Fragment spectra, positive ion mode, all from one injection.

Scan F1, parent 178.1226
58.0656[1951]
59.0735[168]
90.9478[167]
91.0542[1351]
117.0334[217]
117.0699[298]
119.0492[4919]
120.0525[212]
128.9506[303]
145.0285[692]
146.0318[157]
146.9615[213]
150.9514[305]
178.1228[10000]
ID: The ion is C11H16NO+. Eluted at 213 s.
Chance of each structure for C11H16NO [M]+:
(3-formylphenyl)methyl-trimethylazanium, C[N+](C)(C)Cc1cccc(C=O)c1: 34%
(2-formylphenyl)methyl-trimethylazanium, C[N+](C)(C)Cc1ccccc1C=O: 27%
trimethyl(phenacyl)azanium, C[N+](C)(C)CC(=O)c1ccccc1: 16%
(4-formylphenyl)methyl-trimethylazanium, C[N+](C)(C)Cc1ccc(C=O)cc1: 4%
none of these: 19%
Peak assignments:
m/z 178.1228 precursor
m/z 119.0492 C8H7O+ loss of C3H9N
m/z 117.0699 C9H9+ loss of C2H7NO
m/z 91.0542 C7H7+ loss of C4H9NO
m/z 58.0656 C3H8N+

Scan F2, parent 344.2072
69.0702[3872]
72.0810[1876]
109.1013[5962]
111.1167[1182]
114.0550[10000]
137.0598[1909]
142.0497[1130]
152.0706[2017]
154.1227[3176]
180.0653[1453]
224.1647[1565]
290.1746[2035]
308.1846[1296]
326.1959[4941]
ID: Putatively 3-hydroxy-6-[[(E)-3-hydroxy-2,4-dimethylhept-4-enoyl]amino]-2,4-dimethyl-5-oxohexanoic acid (C17H29NO6, [M+H]+): CCC=C(C)C(O)C(C)C(=O)NCC(=O)C(C)C(O)C(C)C(=O)O. Eluted at 217 s.
Peak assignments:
m/z 326.1959 C17H28NO5+ loss of H2O
m/z 308.1846 C17H26NO4+ loss of 2 H2O
m/z 290.1746 C17H24NO3+ loss of 3 H2O
m/z 224.1647 C13H22NO2+
m/z 180.0653 C9H10NO3+
m/z 154.1227 C9H16NO+
m/z 152.0706 C8H10NO2+
m/z 142.0497 C6H8NO3+
m/z 137.0598 C8H9O2+
m/z 114.0550 C5H8NO2+
m/z 111.1167 C8H15+
m/z 109.1013 C8H13+
m/z 69.0702 C5H9+ (*C(C)=CCC)

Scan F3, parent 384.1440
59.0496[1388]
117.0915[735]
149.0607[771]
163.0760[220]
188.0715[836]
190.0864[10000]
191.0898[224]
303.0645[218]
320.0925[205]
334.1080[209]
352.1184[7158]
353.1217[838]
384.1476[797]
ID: Formula C21H21NO6, ion [M+H]+. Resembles Rhoeadine (COC1OC2c3cc4c(cc3CCN(C)C2c2ccc3c(c21)OCO3)OCO4) but not peak for peak; possibly an isomer. Class: Alkaloids and derivatives > Rhoeadine alkaloids. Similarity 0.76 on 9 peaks. Eluted at 219 s.
Peak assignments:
m/z 384.1476 precursor
m/z 352.1184 C20H18NO5+ loss of CH4O
m/z 334.1080 C20H16NO4+ loss of CH6O2
m/z 320.0925 C19H14NO4+ loss of C2H8O2
m/z 303.0645 C19H11O4+ loss of C2H11NO2
m/z 190.0864 C11H12NO2+
m/z 188.0715 C11H10NO2+
m/z 149.0607 C9H9O2+

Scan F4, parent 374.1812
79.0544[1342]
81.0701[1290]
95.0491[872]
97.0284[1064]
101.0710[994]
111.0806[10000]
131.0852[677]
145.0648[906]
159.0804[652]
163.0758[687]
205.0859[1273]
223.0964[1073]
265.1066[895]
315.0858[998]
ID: [M+NH4]+ of C17H24O8. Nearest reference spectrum [(E)-3-acetyloxy-7-hydroxy-6-methoxy-7-(6-oxo-2,3-dihydropyran-2-yl)hept-4-en-2-yl] acetate, COC(C=CC(OC(C)=O)C(C)OC(C)=O)C(O)C1CC=CC(=O)O1; the fit is partial, so an isomer is as likely. Eluted at 220 s.
Peak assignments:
m/z 265.1066 C14H17O5+
m/z 223.0964 C12H15O4+
m/z 205.0859 C12H13O3+
m/z 163.0758 C10H11O2+
m/z 159.0804 C11H11O+
m/z 145.0648 C10H9O+
m/z 131.0852 C10H11+
m/z 111.0806 C7H11O+
m/z 97.0284 C5H5O2+
m/z 95.0491 C6H7O+
m/z 81.0701 C6H9+
m/z 79.0544 C6H7+

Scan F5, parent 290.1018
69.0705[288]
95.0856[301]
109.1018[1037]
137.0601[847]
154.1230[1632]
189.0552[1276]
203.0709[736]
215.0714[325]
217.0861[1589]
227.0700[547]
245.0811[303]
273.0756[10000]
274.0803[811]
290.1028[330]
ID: The ion is C15H16NO5+. Eluted at 221 s.
Peak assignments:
m/z 290.1028 precursor
m/z 273.0756 C15H13O5+ loss of NH3
m/z 227.0700 C14H11O3+ loss of CH5NO2
m/z 217.0861 C13H13O3+ loss of C2H3NO2
m/z 203.0709 C12H11O3+ loss of C3H5NO2
m/z 189.0552 C11H9O3+
m/z 137.0601 C8H9O2+

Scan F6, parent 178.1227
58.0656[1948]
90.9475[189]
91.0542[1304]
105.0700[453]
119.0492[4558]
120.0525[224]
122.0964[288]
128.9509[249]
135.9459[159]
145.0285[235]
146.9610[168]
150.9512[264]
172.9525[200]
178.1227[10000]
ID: The ion is C11H16NO+. Eluted at 223 s.
Chance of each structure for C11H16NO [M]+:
(3-formylphenyl)methyl-trimethylazanium, C[N+](C)(C)Cc1cccc(C=O)c1: 34%
(2-formylphenyl)methyl-trimethylazanium, C[N+](C)(C)Cc1ccccc1C=O: 27%
trimethyl(phenacyl)azanium, C[N+](C)(C)CC(=O)c1ccccc1: 16%
(4-formylphenyl)methyl-trimethylazanium, C[N+](C)(C)Cc1ccc(C=O)cc1: 4%
none of these: 19%
Peak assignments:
m/z 178.1227 precursor
m/z 122.0964 C8H12N+ loss of C3H4O
m/z 119.0492 C8H7O+ loss of C3H9N
m/z 105.0700 C8H9+ loss of C3H7NO
m/z 91.0542 C7H7+ loss of C4H9NO
m/z 58.0656 C3H8N+

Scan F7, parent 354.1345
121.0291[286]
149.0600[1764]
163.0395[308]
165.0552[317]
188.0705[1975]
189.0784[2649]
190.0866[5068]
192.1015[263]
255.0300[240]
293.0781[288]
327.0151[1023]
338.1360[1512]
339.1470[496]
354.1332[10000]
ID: The ion is C20H20NO5+. Eluted at 224 s.
Peak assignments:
m/z 354.1332 precursor
m/z 192.1015 C11H14NO2+
m/z 190.0866 C11H12NO2+
m/z 189.0784 C11H11NO2+•
m/z 188.0705 C11H10NO2+
m/z 165.0552 C9H9O3+
m/z 163.0395 C9H7O3+
m/z 149.0600 C9H9O2+
m/z 121.0291 C7H5O2+

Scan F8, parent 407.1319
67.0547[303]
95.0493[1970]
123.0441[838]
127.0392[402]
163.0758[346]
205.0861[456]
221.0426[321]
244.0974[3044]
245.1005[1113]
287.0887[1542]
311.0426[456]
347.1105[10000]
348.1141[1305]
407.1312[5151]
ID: C18H24NaO9+; most likely C18H24O9 as [M+Na]+. No structure assigned. Likely class: Carboxylic acids and derivatives. Eluted at 233 s.
Chance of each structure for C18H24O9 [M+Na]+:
CC(=O)OC(C)C(C=CC(O)C(OC(C)=O)C1CC=CC(=O)O1)OC(C)=O (in silico): 8%
CC(=O)OC(C)C(C=CC(OC(C)=O)C(O)C1CC=CC(=O)O1)OC(C)=O (in silico): 4%
none of these: 88%
Peak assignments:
m/z 407.1312 precursor
m/z 347.1105 C16H20NaO7+ loss of C2H4O2
m/z 287.0887 C14H16NaO5+
m/z 205.0861 C12H13O3+
m/z 127.0392 C6H7O3+
m/z 123.0441 C7H7O2+
m/z 95.0493 C6H7O+

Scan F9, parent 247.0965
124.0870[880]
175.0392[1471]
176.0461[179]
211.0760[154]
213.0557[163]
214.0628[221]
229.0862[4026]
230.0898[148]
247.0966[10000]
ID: Neutral formula C14H14O4 ([M+H]+); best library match Marmesin, SMILES CC(C)(O)C1Cc2cc3ccc(=O)oc3cc2O1. Class: Phenylpropanoids and polyketides > Coumarins and derivatives. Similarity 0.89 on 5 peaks. Eluted at 238 s.
Peak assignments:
m/z 247.0966 precursor
m/z 229.0862 C14H13O3+ loss of H2O
m/z 211.0760 C14H11O2+ loss of 2 H2O
m/z 175.0392 C10H7O3+ loss of C4H8O

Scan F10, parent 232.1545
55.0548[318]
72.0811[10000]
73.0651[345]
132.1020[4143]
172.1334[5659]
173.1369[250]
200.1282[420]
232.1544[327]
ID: Neutral formula C11H21NO4 ([M+H]+); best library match methyl 2-[(2-hydroxy-3-methylbutanoyl)amino]-3-methylbutanoate [IIN-based: Match], SMILES COC(=O)C(NC(=O)C(O)C(C)C)C(C)C. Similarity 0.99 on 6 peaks. Eluted at 239 s.
Peak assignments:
m/z 232.1544 precursor
m/z 200.1282 C10H18NO3+ loss of CH4O
m/z 172.1334 C9H18NO2+ (*C(NC(=O)C(O)C(C)C)C(C)C)
m/z 132.1020 C6H14NO2+ (*NC(C(=O)OC)C(C)C)
m/z 73.0651 C4H9O+ (*C(O)C(C)C)
m/z 72.0811 C4H10N+ valine immonium
m/z 55.0548 C4H7+

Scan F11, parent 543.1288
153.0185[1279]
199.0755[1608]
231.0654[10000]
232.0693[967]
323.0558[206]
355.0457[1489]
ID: Level 2: C30H22O10 | [M+H]+ | O=C1Oc2cc(O)cc(O)c2C(c2ccc(O)cc2)C1C1C(=O)Oc2cc(O)cc(O)c2C1c1ccc(O)cc1. Eluted at 244 s.
Peak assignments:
m/z 355.0457 C18H11O8+
m/z 323.0558 C18H11O6+
m/z 231.0654 C13H11O4+
m/z 199.0755 C13H11O2+
m/z 153.0185 C7H5O4+

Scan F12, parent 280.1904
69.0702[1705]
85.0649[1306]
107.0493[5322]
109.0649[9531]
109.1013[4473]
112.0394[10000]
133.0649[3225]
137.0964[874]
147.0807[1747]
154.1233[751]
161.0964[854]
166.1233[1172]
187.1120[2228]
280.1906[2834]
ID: Tentative composition C16H26NO3+. Eluted at 246 s.
Peak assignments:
m/z 280.1906 precursor
m/z 187.1120 C13H15O+ loss of C3H11NO2
m/z 166.1233 C10H16NO+
m/z 161.0964 C11H13O+
m/z 154.1233 C9H16NO+
m/z 147.0807 C10H11O+
m/z 137.0964 C9H13O+
m/z 133.0649 C9H9O+
m/z 112.0394 C5H6NO2+
m/z 109.1013 C8H13+
m/z 109.0649 C7H9O+
m/z 107.0493 C7H7O+
m/z 85.0649 C5H9O+
m/z 69.0702 C5H9+

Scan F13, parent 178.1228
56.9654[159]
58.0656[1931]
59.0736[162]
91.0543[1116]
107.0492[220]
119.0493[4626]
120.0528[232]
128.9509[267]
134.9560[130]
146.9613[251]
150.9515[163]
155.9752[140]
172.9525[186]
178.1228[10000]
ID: The ion is C11H16NO+. Eluted at 247 s.
Chance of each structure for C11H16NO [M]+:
(3-formylphenyl)methyl-trimethylazanium, C[N+](C)(C)Cc1cccc(C=O)c1: 34%
(2-formylphenyl)methyl-trimethylazanium, C[N+](C)(C)Cc1ccccc1C=O: 27%
trimethyl(phenacyl)azanium, C[N+](C)(C)CC(=O)c1ccccc1: 16%
(4-formylphenyl)methyl-trimethylazanium, C[N+](C)(C)Cc1ccc(C=O)cc1: 4%
none of these: 19%
Peak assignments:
m/z 178.1228 precursor
m/z 119.0493 C8H7O+ loss of C3H9N
m/z 107.0492 C7H7O+ loss of C4H9N
m/z 91.0543 C7H7+ loss of C4H9NO
m/z 58.0656 C3H8N+

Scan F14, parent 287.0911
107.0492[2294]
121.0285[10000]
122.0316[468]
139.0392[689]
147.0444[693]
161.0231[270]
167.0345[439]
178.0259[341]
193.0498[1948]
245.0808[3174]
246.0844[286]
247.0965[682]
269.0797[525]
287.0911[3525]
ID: [M+H]+, C16H14O5, COc1c(C=CC(=O)c2ccc(O)cc2)ccc(O)c1O, licochalcone B [level 2]. Eluted at 250 s.
Peak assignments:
m/z 287.0911 precursor
m/z 245.0808 C14H13O4+ loss of C2H2O
m/z 193.0498 C10H9O4+ (*C(=O)C=Cc1ccc(O)c(O)c1OC)
m/z 167.0345 C8H7O4+
m/z 161.0231 C9H5O3+
m/z 147.0444 C9H7O2+ coumaroyl acylium
m/z 139.0392 C7H7O3+ (*c1ccc(O)c(O)c1OC)
m/z 121.0285 C7H5O2+ (*C(=O)c1ccc(O)cc1)
m/z 107.0492 C7H7O+

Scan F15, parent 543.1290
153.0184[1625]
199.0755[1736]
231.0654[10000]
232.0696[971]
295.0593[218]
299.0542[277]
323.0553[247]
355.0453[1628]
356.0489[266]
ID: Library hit: O=C1Oc2cc(O)cc(O)c2C(c2ccc(O)cc2)C1C1C(=O)Oc2cc(O)cc(O)c2C1c1ccc(O)cc1; C30H22O10; [M+H]+. Eluted at 255 s.
Peak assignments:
m/z 355.0453 C18H11O8+
m/z 323.0553 C18H11O6+
m/z 299.0542 C16H11O6+
m/z 295.0593 C17H11O5+
m/z 231.0654 C13H11O4+
m/z 199.0755 C13H11O2+
m/z 153.0184 C7H5O4+

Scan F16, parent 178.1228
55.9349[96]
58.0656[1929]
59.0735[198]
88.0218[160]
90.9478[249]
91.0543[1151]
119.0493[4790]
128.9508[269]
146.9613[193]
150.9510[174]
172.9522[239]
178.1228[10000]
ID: The ion is C11H16NO+. Eluted at 258 s.
Chance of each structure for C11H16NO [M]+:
(3-formylphenyl)methyl-trimethylazanium, C[N+](C)(C)Cc1cccc(C=O)c1: 34%
(2-formylphenyl)methyl-trimethylazanium, C[N+](C)(C)Cc1ccccc1C=O: 27%
trimethyl(phenacyl)azanium, C[N+](C)(C)CC(=O)c1ccccc1: 16%
(4-formylphenyl)methyl-trimethylazanium, C[N+](C)(C)Cc1ccc(C=O)cc1: 4%
none of these: 19%
Peak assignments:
m/z 178.1228 precursor
m/z 119.0493 C8H7O+ loss of C3H9N
m/z 91.0543 C7H7+ loss of C4H9NO
m/z 58.0656 C3H8N+

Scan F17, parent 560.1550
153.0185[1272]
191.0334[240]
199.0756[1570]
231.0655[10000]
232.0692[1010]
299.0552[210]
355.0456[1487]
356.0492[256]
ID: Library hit: O=C1Oc2cc(O)cc(O)c2C(c2ccc(O)cc2)C1C1C(=O)Oc2cc(O)cc(O)c2C1c1ccc(O)cc1; C30H22O10; [M+NH4]+. Class: Phenylpropanoids and polyketides > Neoflavonoids. Eluted at 259 s.
Peak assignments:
m/z 355.0456 C18H11O8+
m/z 299.0552 C16H11O6+
m/z 231.0655 C13H11O4+
m/z 199.0756 C13H11O2+
m/z 191.0334 C10H7O4+
m/z 153.0185 C7H5O4+

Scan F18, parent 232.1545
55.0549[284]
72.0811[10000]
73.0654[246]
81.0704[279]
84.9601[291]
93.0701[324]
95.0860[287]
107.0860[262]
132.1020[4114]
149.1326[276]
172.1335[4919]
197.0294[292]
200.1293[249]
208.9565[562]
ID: Level 2: methyl 2-[(2-hydroxy-3-methylbutanoyl)amino]-3-methylbutanoate [IIN-based: Match] | C11H21NO4 | [M+H]+ | C(C)(C)C(NC(=O)C(O)C(C)C)C(=O)OC. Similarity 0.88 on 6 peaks. Eluted at 267 s.
Peak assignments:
m/z 172.1335 C9H18NO2+ (*C(NC(=O)C(O)C(C)C)C(C)C)
m/z 132.1020 C6H14NO2+ (*NC(C(=O)OC)C(C)C)
m/z 73.0654 C4H9O+ (*C(O)C(C)C)
m/z 72.0811 C4H10N+ valine immonium
m/z 55.0549 C4H7+

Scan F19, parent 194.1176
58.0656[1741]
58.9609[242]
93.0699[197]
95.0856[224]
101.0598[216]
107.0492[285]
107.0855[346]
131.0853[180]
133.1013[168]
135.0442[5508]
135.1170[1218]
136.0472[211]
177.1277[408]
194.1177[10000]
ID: The ion is C11H16NO2+. Eluted at 277 s.
Chance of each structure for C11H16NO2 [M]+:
(4-carboxyphenyl)methyl-trimethylazanium, C[N+](C)(C)Cc1ccc(C(=O)O)cc1: 30%
none of these: 70%
Peak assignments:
m/z 194.1177 precursor
m/z 135.1170 C10H15+ loss of CHNO2
m/z 135.0442 C8H7O2+ loss of C3H9N
m/z 107.0855 C8H11+ loss of C3H5NO2
m/z 107.0492 C7H7O+ loss of C4H9NO
m/z 95.0856 C7H11+ loss of C4H5NO2
m/z 58.0656 C3H8N+

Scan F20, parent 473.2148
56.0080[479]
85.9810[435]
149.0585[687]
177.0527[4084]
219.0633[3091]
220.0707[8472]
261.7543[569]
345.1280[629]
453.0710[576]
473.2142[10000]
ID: The ion is C24H34NaO8+. Eluted at 288 s.
Peak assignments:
m/z 473.2142 precursor
m/z 220.0707 C10H13NaO4+•
m/z 219.0633 C10H12NaO4+
m/z 177.0527 C8H10NaO3+

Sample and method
Acquired on: Q-Exactive plus
Preparation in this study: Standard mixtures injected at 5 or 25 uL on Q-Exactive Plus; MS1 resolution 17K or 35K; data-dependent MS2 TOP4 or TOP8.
Material: NIH standard mixture
Run type: standard
Dose: concentration level 1
Method: MS1 resolution 35K, TOP4
Project: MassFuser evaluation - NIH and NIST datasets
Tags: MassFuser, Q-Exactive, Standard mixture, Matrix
